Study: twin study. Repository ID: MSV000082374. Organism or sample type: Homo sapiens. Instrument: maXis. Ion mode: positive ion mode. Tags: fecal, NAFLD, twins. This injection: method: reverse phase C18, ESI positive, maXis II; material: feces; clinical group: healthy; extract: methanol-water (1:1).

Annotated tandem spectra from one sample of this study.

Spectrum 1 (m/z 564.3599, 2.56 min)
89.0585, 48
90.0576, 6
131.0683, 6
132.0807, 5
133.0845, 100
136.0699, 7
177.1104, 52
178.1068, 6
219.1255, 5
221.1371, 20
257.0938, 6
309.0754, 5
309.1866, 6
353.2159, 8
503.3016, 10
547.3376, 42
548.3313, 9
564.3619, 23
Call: [M+NH4]+ of C24H50O13: dodecaethylene glycol, OCCOCCOCCOCCOCCOCCOCCOCCOCCOCCOCCOCCO. Likely class: Organooxygen compounds. (p = 0.92).
Chance of each structure for C24H50O13 [M+NH4]+: dodecaethylene glycol, OCCOCCOCCOCCOCCOCCOCCOCCOCCOCCOCCOCCO: 92% | something else: 8%
Assigned peaks: 564.3619: C24H54NO13+ precursor | 503.3016: C22H47O12+ (piece *OCCOCCOCCOCCOCCOCCOCCOCCOCCOCCOCCO) | 221.1371: C10H21O5+ (piece *CCOCCOCCOCCOCCO) | 178.1068: C7H16NO4+ | 177.1104: C8H17O4+ (piece *CCOCCOCCOCCO) | 133.0845: C6H13O3+ (piece *CCOCCOCCO) | 89.0585: C4H9O2+ (piece *CCOCCO)

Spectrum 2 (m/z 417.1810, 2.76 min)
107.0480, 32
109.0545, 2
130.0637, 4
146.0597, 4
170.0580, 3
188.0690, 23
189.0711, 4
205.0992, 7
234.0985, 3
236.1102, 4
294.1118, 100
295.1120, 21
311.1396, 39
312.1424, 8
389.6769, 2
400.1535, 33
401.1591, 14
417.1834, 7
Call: C25H25N2O4+; most likely C25H24N2O4 as [M+H]+. No structure assigned. (p = 0.92).
Assigned peaks: 417.1834: C25H25N2O4+ precursor | 400.1535: C25H22NO4+ | 311.1396: C18H19N2O3+ | 295.1120: C22H15O+ | 294.1118: C18H16NO3+ | 205.0992: C16H13+ | 188.0690: C11H10NO2+ | 107.0480: C7H7O+

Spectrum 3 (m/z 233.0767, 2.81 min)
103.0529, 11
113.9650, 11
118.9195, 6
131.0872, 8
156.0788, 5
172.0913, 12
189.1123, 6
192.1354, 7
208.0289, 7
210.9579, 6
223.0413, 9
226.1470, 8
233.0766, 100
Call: Unassigned.

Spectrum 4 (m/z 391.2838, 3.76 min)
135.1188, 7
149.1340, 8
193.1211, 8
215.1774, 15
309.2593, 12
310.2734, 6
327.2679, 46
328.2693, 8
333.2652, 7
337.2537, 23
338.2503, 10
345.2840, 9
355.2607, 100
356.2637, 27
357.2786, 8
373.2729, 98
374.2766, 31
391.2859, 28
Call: Ion formula C24H39O4+; adduct and structure open. (p = 1.00).
Assigned peaks: 391.2859: C24H39O4+ precursor | 373.2729: C24H37O3+ | 355.2607: C24H35O2+ | 327.2679: C23H35O+ | 215.1774: C16H23+ | 193.1211: C12H17O2+

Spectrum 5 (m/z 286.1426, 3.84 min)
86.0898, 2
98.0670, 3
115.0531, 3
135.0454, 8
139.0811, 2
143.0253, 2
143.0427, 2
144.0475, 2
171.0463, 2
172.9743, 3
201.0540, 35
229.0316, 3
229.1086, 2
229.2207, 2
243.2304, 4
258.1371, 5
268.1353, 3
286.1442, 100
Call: Ion formula C17H20NO3+; adduct and structure open. Likely class: Benzodioxoles. (p = 0.98).
Assigned peaks: 286.1442: C17H20NO3+ precursor | 201.0540: C12H9O3+ | 115.0531: C9H7+
